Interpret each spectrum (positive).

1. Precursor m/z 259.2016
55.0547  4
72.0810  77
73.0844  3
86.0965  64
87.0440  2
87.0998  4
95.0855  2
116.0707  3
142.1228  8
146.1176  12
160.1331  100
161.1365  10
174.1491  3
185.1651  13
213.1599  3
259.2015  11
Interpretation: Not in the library, but it fragments like H-Leu-Ile-OH (CCC(C)C(NC(=O)C(N)CC(C)C)C(=O)O) offset by +14.0157 = +CH2. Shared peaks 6, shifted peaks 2. So [M+H]+ of C13H26N2O3. The scaffold is a hypothesis. tR 175 s.
Peaks: m/z 55.0547 C4H7+; m/z 72.0810 C4H10N+ loss of C9H17NO3; m/z 86.0965 C5H12N+ loss of C8H15NO3; m/z 116.0707 C5H10NO2+ loss of C8H17NO; m/z 146.1176 C7H16NO2+ loss of C6H11NO; m/z 160.1331 C8H18NO2+ loss of C5H9NO; m/z 185.1651 C10H21N2O+ loss of C3H6O2; m/z 259.2015 precursor

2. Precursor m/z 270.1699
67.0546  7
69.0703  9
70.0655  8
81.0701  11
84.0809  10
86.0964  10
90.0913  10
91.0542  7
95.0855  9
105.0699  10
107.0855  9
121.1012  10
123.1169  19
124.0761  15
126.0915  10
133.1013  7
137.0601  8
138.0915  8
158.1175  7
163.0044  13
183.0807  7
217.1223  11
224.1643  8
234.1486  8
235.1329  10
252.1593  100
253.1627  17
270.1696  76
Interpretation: The ion is C14H24NO4+. Confidence 0.99. tR 176 s.
Peaks: m/z 67.0546 C5H7+; m/z 69.0703 C5H9+; m/z 81.0701 C6H9+ loss of C8H15NO4; m/z 91.0542 C7H7+ loss of C7H17NO4; m/z 95.0855 C7H11+ loss of C7H13NO4; m/z 105.0699 C8H9+ loss of C6H15NO4; m/z 107.0855 C8H11+ loss of C6H13NO4; m/z 121.1012 C9H13+ loss of C5H11NO4; m/z 123.1169 C9H15+ loss of C5H9NO4; m/z 133.1013 C10H13+ loss of C4H11NO4; m/z 137.0601 C8H9O2+ loss of C6H15NO2; m/z 158.1175 C8H16NO2+ loss of C6H8O2; m/z 217.1223 C14H17O2+ loss of 2 H2O + NH3; m/z 224.1643 C13H22NO2+ loss of CH2O2; m/z 234.1486 C14H20NO2+ loss of 2 H2O; m/z 235.1329 C14H19O3+ loss of H2O + NH3; m/z 252.1593 C14H22NO3+ loss of H2O; m/z 270.1696 precursor

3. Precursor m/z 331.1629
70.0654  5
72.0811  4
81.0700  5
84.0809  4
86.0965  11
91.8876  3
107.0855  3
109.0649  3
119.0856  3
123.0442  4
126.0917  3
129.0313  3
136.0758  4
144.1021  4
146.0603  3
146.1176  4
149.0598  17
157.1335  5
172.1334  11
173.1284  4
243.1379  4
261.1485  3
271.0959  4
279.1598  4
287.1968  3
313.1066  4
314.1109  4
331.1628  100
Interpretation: The ion is C16H24N2NaO4+. This ion alone may not settle the call. Confidence 0.90. tR 176 s.
Peaks: m/z 70.0654 C4H8N+; m/z 72.0811 C4H10N+; m/z 81.0700 C6H9+; m/z 84.0809 C5H10N+; m/z 86.0965 C5H12N+; m/z 107.0855 C8H11+; m/z 109.0649 C7H9O+; m/z 119.0856 C9H11+; m/z 123.0442 C7H7O2+; m/z 126.0917 C7H12NO+; m/z 129.0313 C7H6NaO+; m/z 136.0758 C8H10NO+ loss of C8H14NNaO3; m/z 144.1021 C7H14NO2+ loss of C9H10NNaO2; m/z 146.0603 C9H8NO+ loss of C7H16NNaO3; m/z 146.1176 C7H16NO2+ loss of C9H8NNaO2; m/z 149.0598 C9H9O2+ loss of C7H15N2NaO2; m/z 157.1335 C8H17N2O+ loss of C8H7NaO3; m/z 172.1334 C9H18NO2+ loss of C7H6NNaO2; m/z 173.1284 C8H17N2O2+ loss of C8H7NaO2; m/z 243.1379 C16H19O2+ loss of H5N2NaO2; m/z 261.1485 C16H21O3+ loss of H3N2NaO; m/z 279.1598 C16H23O4+ loss of HN2Na; m/z 331.1628 precursor

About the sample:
Organism or sample type: Homo sapiens
Acquired on: Q Exactive
Method: positive mode, Q Exactive
Material: stool
Clinical group: schizophrenia
Study: Schizophrenia and aging study
